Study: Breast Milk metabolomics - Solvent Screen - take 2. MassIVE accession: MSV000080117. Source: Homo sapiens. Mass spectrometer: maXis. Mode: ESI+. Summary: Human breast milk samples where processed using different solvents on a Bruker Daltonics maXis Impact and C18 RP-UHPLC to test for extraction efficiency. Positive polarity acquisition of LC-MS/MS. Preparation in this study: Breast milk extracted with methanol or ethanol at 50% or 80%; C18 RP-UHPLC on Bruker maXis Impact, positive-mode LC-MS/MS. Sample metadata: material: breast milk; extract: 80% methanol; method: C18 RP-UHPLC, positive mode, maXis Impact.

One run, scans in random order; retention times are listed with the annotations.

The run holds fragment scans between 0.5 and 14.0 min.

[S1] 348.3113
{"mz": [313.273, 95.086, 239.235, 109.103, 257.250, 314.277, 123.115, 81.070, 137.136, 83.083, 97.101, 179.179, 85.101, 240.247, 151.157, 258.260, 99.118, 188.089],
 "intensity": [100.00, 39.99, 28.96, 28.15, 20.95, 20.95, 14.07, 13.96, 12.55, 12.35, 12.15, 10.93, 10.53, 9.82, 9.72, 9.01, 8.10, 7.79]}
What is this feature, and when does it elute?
Ion C19H42NO4+, likely [M+NH4]+ of C19H38O4; structure open. (p = 0.99). Elutes at 8.0 min.
Peak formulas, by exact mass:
  81.070 C6H9+
  85.101 C6H13+
  95.086 C7H11+
  97.101 C7H13+
  99.118 C7H15+
  109.103 C8H13+
  123.115 C9H15+
  179.179 C13H23+
  239.235 C16H31O+
  257.250 C16H33O2+ loss of C3H9NO2
  313.273 C19H37O3+ loss of H2O + NH3

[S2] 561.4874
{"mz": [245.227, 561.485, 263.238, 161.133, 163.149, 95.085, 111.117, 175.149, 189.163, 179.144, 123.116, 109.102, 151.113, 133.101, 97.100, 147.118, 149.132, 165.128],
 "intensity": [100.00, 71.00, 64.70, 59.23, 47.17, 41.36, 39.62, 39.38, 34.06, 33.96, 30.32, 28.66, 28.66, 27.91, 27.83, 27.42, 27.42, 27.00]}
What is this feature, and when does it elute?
Ion formula C36H65O4+; adduct and structure open. Class: Fatty Acyls. (p = 1.00). Elutes at 8.1 min.
Peak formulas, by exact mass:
  95.085 C7H11+
  97.100 C7H13+
  109.102 C8H13+
  111.117 C8H15+
  123.116 C9H15+
  133.101 C10H13+
  147.118 C11H15+
  149.132 C11H17+
  151.113 C10H15O+
  161.133 C12H17+
  163.149 C12H19+
  165.128 C11H17O+
  175.149 C13H19+
  179.144 C12H19O+
  189.163 C14H21+
  245.227 C18H29+
  263.238 C18H31O+
  561.485 precursor

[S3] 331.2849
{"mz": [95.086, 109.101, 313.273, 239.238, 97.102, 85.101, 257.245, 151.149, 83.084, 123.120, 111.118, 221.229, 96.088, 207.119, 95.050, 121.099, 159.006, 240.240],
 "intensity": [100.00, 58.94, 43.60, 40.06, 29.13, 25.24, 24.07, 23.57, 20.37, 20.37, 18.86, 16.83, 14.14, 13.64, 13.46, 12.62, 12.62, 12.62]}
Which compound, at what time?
Ion C19H39O4+, likely [M+H]+ of C19H38O4; structure open. (p = 0.99). Elutes at 7.9 min.
Peak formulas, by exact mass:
  83.084 C6H11+
  85.101 C6H13+
  95.050 C6H7O+
  95.086 C7H11+
  97.102 C7H13+
  109.101 C8H13+
  111.118 C8H15+
  151.149 C11H19+
  239.238 C16H31O+ loss of C3H8O3
  257.245 C16H33O2+ loss of C3H6O2
  313.273 C19H37O3+ loss of H2O

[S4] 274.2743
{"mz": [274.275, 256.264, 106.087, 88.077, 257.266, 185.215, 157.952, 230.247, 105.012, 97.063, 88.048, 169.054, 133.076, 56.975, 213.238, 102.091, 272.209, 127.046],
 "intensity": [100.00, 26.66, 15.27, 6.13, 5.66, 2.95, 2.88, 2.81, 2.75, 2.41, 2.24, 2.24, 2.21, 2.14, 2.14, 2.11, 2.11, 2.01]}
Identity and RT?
Ion formula C16H36NO2+; adduct and structure open. (p = 0.93). Elutes at 5.3 min.
Chance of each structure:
  Palmitic acid, CCCCCCCCCCCCCCCC(=O)O as [M+NH4]+: 0.30
  Lauryldiethanolamine, CCCCCCCCCCCCN(CCO)CCO as [M+H]+: 0.16
  not listed: 0.54
Peak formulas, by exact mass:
  88.077 C4H10NO+
  102.091 C5H12NO+
  106.087 C4H12NO2+
  230.247 C14H32NO+ loss of C2H4O
  256.264 C16H34NO+ loss of H2O
  274.275 precursor

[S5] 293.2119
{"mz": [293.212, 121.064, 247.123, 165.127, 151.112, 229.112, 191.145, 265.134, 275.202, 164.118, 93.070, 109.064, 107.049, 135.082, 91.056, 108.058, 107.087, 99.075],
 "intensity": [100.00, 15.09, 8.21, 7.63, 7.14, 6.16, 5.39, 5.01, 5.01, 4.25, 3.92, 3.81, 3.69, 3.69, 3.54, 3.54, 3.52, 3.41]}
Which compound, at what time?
Ion formula C18H29O3+; adduct and structure open. (p = 0.96). Elutes at 6.1 min.
Chance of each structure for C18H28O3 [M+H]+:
  8-[3-oxo-2-[(E)-pent-2-enyl]cyclopenten-1-yl]octanoic acid, CCC=CCC1=C(CCCCCCCC(=O)O)CCC1=O: 0.25
  CCCCCC1C=CC(=O)C1=CCCCCCCC(=O)O (in silico): 0.03
  not listed: 0.72
Peak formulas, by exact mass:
  91.056 C7H7+
  93.070 C7H9+
  107.049 C7H7O+
  109.064 C7H9O+
  121.064 C8H9O+
  135.082 C9H11O+
  151.112 C10H15O+
  165.127 C11H17O+
  191.145 C13H19O+
  275.202 C18H27O2+ loss of H2O
  293.212 precursor

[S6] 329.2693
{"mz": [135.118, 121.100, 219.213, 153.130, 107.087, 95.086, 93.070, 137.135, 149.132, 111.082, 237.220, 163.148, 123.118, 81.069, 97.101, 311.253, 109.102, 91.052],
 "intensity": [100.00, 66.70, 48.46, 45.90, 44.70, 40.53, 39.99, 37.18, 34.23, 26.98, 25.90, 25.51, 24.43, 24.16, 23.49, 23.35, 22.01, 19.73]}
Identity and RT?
Ion C19H37O4+, likely [M+H]+ of C19H36O4; structure open. Class: Glycerolipids. (p = 0.95). Elutes at 7.4 min.
Peak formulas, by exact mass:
  81.069 C6H9+
  93.070 C7H9+
  95.086 C7H11+
  97.101 C7H13+
  107.087 C8H11+
  109.102 C8H13+
  111.082 C7H11O+
  121.100 C9H13+
  123.118 C9H15+
  135.118 C10H15+
  149.132 C11H17+
  163.148 C12H19+
  237.220 C16H29O+ loss of C3H8O3

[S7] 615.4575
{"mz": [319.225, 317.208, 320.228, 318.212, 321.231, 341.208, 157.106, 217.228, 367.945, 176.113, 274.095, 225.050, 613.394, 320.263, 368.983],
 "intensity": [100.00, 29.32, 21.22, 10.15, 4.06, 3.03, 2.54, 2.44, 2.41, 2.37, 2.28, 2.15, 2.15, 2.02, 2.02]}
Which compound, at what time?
Ion formula C36H64NaO6+; adduct and structure open. (p = 0.90). Elutes at 7.1 min.

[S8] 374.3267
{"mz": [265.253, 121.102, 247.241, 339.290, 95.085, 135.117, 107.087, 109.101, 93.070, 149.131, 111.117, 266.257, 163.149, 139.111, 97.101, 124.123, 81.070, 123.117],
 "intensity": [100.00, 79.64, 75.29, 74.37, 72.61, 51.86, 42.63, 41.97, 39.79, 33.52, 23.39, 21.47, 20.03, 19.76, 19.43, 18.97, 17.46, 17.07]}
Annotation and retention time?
[M+NH4]+ of C21H40O4. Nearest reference: MG 18:1; the fit is partial. Double-bond position and branching are not determined. Belongs to monoacylglycerol. Elutes at 8.1 min.
Peak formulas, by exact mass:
  81.070 C6H9+
  93.070 C7H9+
  95.085 C7H11+
  97.101 C7H13+
  107.087 C8H11+
  109.101 C8H13+
  111.117 C8H15+
  121.102 C9H13+
  123.117 C9H15+
  135.117 C10H15+
  139.111 C9H15O+
  149.131 C11H17+
  163.149 C12H19+
  247.241 C18H31+
  265.253 C18H33O+
  339.290 C21H39O3+ loss of H2O + NH3

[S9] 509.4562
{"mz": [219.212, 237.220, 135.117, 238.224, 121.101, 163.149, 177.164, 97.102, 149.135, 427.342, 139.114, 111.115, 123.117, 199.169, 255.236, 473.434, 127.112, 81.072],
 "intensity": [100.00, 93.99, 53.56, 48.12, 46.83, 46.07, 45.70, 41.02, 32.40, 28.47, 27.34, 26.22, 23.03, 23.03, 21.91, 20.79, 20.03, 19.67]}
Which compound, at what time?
Ion formula C32H61O4+; adduct and structure open. Class: Fatty Acyls. (p = 1.00). Elutes at 7.9 min.
Peak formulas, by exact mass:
  97.102 C7H13+
  111.115 C8H15+
  121.101 C9H13+
  123.117 C9H15+
  127.112 C8H15O+
  135.117 C10H15+
  163.149 C12H19+
  177.164 C13H21+
  199.169 C12H23O2+
  219.212 C16H27+
  237.220 C16H29O+
  473.434 C32H57O2+ loss of 2 H2O

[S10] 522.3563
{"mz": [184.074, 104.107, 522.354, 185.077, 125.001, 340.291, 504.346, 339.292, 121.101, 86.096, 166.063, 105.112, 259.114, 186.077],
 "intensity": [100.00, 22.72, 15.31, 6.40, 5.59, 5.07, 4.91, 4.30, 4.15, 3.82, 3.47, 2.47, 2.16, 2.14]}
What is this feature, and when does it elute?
Level 3: LPC 18:1 | C26H52NO7P | [M+H]+. Double-bond position and branching are not determined. Elutes at 6.7 min.
Peak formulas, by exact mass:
  104.107 C5H14NO+
  121.101 C9H13+
  125.001 C2H6O4P+
  504.346 C26H51NO6P+ loss of H2O
  522.354 precursor

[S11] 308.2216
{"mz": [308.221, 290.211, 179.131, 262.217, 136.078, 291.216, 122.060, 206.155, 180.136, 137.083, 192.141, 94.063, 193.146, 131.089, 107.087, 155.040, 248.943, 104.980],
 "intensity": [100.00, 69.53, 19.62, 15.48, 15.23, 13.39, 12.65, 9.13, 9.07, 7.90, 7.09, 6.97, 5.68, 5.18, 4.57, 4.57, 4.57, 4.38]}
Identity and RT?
Ion formula C18H30NO3+; adduct and structure open. (p = 0.92). Elutes at 4.3 min.
Chance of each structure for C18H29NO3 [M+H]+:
  O=C(O)CC1(CN2CC3(CCCCC3)CC2=O)CCCCC1: 0.22
  not listed: 0.78
Peak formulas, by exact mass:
  94.063 C6H8N+
  122.060 C7H8NO+
  206.155 C13H20NO+
  262.217 C17H28NO+ loss of CH2O2
  290.211 C18H28NO2+ loss of H2O
  308.221 precursor

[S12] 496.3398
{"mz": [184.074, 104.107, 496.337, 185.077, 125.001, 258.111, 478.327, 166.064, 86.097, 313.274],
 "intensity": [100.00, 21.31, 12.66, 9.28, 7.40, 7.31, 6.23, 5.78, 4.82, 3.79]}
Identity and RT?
[M+H]+ of LPC 16:0, C24H50NO7P (rule-based lipid annotation). The spectrum gives chain length, not branching or attachment site. Elutes at 6.6 min.
Peak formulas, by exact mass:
  86.097 C5H12N+
  104.107 C5H14NO+
  125.001 C2H6O4P+
  478.327 C24H49NO6P+ loss of H2O
  496.337 precursor

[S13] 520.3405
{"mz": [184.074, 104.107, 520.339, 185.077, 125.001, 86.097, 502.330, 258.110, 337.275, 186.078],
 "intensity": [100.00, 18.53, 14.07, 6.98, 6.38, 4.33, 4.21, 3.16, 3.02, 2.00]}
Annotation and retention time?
[M+H]+ of LPC 18:2, C26H50NO7P (rule-based lipid annotation). The chain is known only by its carbons and double bonds. Elutes at 6.4 min.
Peak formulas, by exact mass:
  86.097 C5H12N+
  104.107 C5H14NO+
  125.001 C2H6O4P+
  502.330 C26H49NO6P+ loss of H2O
  520.339 precursor

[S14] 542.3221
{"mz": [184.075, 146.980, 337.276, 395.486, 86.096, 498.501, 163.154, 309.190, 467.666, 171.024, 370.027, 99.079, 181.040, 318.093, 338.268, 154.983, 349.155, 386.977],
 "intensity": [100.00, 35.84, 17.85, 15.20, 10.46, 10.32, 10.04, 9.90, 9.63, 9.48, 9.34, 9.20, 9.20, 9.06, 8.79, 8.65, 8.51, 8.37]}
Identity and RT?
Ion formula C26H50NNaO7P+; adduct and structure open. Class: Glycerophospholipids. This ion alone may not settle the call. (p = 0.93). Elutes at 6.3 min.
Peak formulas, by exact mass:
  86.096 C5H12N+
  99.079 C6H11O+
  146.980 C2H5NaO4P+

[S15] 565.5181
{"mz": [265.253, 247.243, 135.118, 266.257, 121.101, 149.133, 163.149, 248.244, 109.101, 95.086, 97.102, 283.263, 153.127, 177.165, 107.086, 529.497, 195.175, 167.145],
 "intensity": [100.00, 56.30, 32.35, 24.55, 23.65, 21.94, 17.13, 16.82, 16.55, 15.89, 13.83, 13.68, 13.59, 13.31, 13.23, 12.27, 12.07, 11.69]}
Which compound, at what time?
Ion formula C36H69O4+; adduct and structure open. Class: Fatty Acyls. (p = 1.00). Elutes at 8.5 min.
Peak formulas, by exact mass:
  95.086 C7H11+
  97.102 C7H13+
  107.086 C8H11+
  109.101 C8H13+
  121.101 C9H13+
  135.118 C10H15+
  149.133 C11H17+
  153.127 C10H17O+
  163.149 C12H19+
  167.145 C11H19O+
  177.165 C13H21+
  195.175 C13H23O+
  247.243 C18H31+
  265.253 C18H33O+
  283.263 C18H35O2+
  529.497 C36H65O2+ loss of 2 H2O

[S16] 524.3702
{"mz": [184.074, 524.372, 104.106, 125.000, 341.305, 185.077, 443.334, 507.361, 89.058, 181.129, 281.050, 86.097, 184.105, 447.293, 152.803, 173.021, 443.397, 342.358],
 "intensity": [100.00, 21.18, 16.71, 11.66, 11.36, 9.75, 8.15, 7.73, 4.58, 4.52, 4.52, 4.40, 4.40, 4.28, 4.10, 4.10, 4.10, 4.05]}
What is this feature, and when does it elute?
lysophosphatidylcholine; LPC 18:0; C26H54NO7P; [M+H]+. Branching and the place of the chain on the backbone are not determined. Elutes at 7.2 min.
Peak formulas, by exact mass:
  86.097 C5H12N+
  104.106 C5H14NO+
  125.000 C2H6O4P+
  173.021 C3H10O6P+
  341.305 C21H41O3+
  524.372 precursor

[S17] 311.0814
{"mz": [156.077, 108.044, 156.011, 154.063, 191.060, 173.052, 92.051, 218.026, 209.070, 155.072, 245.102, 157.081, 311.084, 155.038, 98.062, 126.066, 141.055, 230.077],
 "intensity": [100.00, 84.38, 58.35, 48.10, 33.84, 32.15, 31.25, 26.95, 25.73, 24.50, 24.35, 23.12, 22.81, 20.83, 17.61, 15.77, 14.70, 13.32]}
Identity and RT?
Sulfadimethoxine, COc1cc(NS(=O)(=O)c2ccc(N)cc2)nc(OC)n1 or a close isomer (C12H14N4O4S, [M+H]+). Class: Benzene and substituted derivatives. (p = 0.93). Elutes at 3.9 min.
Chance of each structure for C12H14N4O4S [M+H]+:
  Sulfadimethoxine, COc1cc(NS(=O)(=O)c2ccc(N)cc2)nc(OC)n1: 0.47
  sulphamoprine, COc1cc(OC)nc(NS(=O)(=O)c2ccc(N)cc2)n1: 0.25
  Sulfadoxine, COc1ncnc(NS(=O)(=O)c2ccc(N)cc2)c1OC: 0.21
  not listed: 0.07
Peak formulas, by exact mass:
  108.044 C6H6NO+
  126.066 C5H8N3O+
  141.055 C7H9O3+
  156.011 C6H6NO2S+
  156.077 C6H10N3O2+
  191.060 C5H11N4O2S+
  218.026 C11H8NO2S+ loss of CH7N3O2
  245.102 C12H13N4O2+ loss of H2O2S
  311.084 precursor

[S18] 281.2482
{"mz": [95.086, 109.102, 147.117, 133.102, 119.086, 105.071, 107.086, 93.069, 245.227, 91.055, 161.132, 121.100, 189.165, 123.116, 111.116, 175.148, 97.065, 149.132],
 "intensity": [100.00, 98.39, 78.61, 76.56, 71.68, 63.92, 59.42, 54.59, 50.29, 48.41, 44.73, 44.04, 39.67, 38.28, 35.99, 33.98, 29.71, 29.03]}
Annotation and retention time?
Ion formula C18H33O2+; adduct and structure open. Class: Fatty Acyls. (p = 1.00). Elutes at 8.1 min.
Peak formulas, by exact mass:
  91.055 C7H7+
  93.069 C7H9+
  95.086 C7H11+
  97.065 C6H9O+
  105.071 C8H9+
  107.086 C8H11+
  109.102 C8H13+
  111.116 C8H15+
  119.086 C9H11+
  121.100 C9H13+
  123.116 C9H15+
  133.102 C10H13+
  147.117 C11H15+
  149.132 C11H17+
  245.227 C18H29+ loss of 2 H2O

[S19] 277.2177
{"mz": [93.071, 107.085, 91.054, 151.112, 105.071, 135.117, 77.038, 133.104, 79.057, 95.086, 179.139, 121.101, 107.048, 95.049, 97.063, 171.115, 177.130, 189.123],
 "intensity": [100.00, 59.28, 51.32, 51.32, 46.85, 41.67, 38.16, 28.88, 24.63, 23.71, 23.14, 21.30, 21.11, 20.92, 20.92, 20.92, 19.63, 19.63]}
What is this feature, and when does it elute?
Ion formula C18H29O2+; adduct and structure open. (p = 0.91). Elutes at 6.8 min.
Peak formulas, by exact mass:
  77.038 C6H5+
  91.054 C7H7+
  93.071 C7H9+
  95.049 C6H7O+
  95.086 C7H11+
  105.071 C8H9+
  107.048 C7H7O+
  107.085 C8H11+
  121.101 C9H13+
  135.117 C10H15+
  151.112 C10H15O+

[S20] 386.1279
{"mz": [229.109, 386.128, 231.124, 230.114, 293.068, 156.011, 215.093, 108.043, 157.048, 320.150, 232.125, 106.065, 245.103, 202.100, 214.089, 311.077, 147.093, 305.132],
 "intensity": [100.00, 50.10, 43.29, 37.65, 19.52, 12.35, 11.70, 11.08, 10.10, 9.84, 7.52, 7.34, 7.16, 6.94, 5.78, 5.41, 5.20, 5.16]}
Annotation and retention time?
Ion C18H20N5O3S+, likely [M+H]+ of C18H19N5O3S; structure open. Class: Benzene and substituted derivatives. (p = 0.94). Elutes at 5.4 min.
Chance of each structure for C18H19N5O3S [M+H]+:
  Nc1ccc(S(=O)(=O)Nc2nc3ccccc3nc2N2CCOCC2)cc1: 0.11
  not listed: 0.89
Peak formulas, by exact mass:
  106.065 C7H8N+
  108.043 C6H6NO+
  147.093 C9H11N2+
  156.011 C6H6NO2S+
  214.089 C10H16NO2S+
  215.093 C11H11N4O+
  229.109 C12H13N4O+
  231.124 C12H15N4O+
  245.103 C12H13N4O2+
  320.150 C18H18N5O+ loss of H2O2S
  386.128 precursor

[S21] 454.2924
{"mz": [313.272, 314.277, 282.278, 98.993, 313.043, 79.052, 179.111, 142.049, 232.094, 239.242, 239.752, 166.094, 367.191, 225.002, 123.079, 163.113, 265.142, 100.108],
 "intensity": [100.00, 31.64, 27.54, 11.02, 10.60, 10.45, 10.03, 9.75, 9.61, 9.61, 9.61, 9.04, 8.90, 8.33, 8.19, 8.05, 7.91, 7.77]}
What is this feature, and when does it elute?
[M+H]+ of LPE 16:0, C21H44NO7P (rule-based lipid annotation). Elutes at 6.5 min.
Peak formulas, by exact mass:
  79.052 C6H7+
  123.079 C8H11O+
  142.049 C6H8NO3+
  163.113 C11H15O+
  282.278 C18H36NO+
  313.272 C19H37O3+
  367.191 C16H32O7P+ loss of C5H13N

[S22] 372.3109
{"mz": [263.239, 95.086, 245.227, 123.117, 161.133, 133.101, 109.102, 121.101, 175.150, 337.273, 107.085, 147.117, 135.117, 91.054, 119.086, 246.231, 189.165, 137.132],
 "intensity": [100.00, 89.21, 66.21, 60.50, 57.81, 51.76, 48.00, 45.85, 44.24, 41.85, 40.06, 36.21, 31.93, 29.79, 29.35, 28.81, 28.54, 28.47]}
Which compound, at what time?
[M+NH4]+ of C21H38O4. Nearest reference: MG 18:2; the fit is partial. Belongs to monoacylglycerol. Elutes at 7.7 min.
Peak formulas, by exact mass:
  91.054 C7H7+
  95.086 C7H11+
  107.085 C8H11+
  109.102 C8H13+
  119.086 C9H11+
  121.101 C9H13+
  123.117 C9H15+
  133.101 C10H13+
  135.117 C10H15+
  137.132 C10H17+
  147.117 C11H15+
  161.133 C12H17+
  175.150 C13H19+
  189.165 C14H21+
  245.227 C18H29+
  263.239 C18H31O+
  337.273 C21H37O3+ loss of H2O + NH3

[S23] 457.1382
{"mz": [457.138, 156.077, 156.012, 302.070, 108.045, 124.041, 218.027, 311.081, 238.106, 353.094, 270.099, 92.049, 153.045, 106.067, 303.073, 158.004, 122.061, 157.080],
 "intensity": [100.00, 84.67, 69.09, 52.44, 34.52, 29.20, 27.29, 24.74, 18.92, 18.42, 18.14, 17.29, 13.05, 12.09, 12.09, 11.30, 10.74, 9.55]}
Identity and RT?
Ion C18H25N4O8S+, likely [M+H]+ of C18H24N4O8S; structure open. Class: Benzene and substituted derivatives. (p = 0.96). Elutes at 3.6 min.
Chance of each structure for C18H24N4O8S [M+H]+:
  COc1cc(NS(=O)(=O)c2ccc(NC3OC(C)C(O)C(O)C3O)cc2)nc(OC)n1 (in silico): 0.22
  not listed: 0.78
Peak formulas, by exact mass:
  92.049 C6H6N+
  106.067 C7H8N+
  108.045 C6H6NO+
  122.061 C7H8NO+
  156.012 C6H6NO2S+
  156.077 C6H10N3O2+
  238.106 C12H16NO4+
  302.070 C12H16NO6S+
  311.081 C12H15N4O4S+
  457.138 precursor

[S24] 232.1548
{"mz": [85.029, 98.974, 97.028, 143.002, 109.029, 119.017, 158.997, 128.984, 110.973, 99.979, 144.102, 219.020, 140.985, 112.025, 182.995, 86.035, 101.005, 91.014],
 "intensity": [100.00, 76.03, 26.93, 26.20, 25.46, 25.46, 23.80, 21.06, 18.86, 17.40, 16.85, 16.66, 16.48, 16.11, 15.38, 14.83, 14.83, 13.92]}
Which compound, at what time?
CAR 4:0, C11H21NO4, [M+H]+; acylcarnitine by its class-specific fragments. The spectrum gives chain length, not branching or attachment site. Elutes at 0.7 min.
Peak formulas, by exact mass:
  85.029 C4H5O2+
  97.028 C5H5O2+
  109.029 C6H5O2+
  144.102 C7H14NO2+ loss of C4H8O2

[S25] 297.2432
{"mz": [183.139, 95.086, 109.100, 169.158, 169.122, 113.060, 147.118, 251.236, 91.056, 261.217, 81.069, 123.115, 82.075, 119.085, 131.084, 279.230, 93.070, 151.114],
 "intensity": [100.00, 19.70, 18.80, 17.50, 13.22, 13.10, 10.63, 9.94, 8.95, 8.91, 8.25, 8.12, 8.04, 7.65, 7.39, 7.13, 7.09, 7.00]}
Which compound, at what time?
Ion formula C18H33O3+; adduct and structure open. (p = 1.00). Elutes at 7.1 min.
Peak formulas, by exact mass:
  81.069 C6H9+
  91.056 C7H7+
  93.070 C7H9+
  95.086 C7H11+
  109.100 C8H13+
  113.060 C6H9O2+
  119.085 C9H11+
  123.115 C9H15+
  131.084 C10H11+
  147.118 C11H15+
  169.122 C10H17O2+
  169.158 C11H21O+
  183.139 C11H19O2+
  251.236 C17H31O+ loss of CH2O2
  279.230 C18H31O2+ loss of H2O

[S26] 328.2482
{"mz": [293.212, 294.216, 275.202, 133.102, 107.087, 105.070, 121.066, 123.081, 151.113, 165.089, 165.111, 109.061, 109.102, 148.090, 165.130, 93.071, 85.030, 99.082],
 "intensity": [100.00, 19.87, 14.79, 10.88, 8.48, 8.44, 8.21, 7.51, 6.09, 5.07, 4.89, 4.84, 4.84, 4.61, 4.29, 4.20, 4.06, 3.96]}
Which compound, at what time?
Ion C18H34NO4+, likely [M+NH4]+ of C18H30O4; structure open. (p = 0.94). Elutes at 6.3 min.
Peak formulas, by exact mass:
  85.030 C4H5O2+
  93.071 C7H9+
  105.070 C8H9+
  109.102 C8H13+
  121.066 C8H9O+
  123.081 C8H11O+
  133.102 C10H13+
  151.113 C10H15O+
  165.089 C10H13O2+
  165.111 C7H17O4+
  275.202 C18H27O2+ loss of 2 H2O + NH3
  293.212 C18H29O3+ loss of H2O + NH3
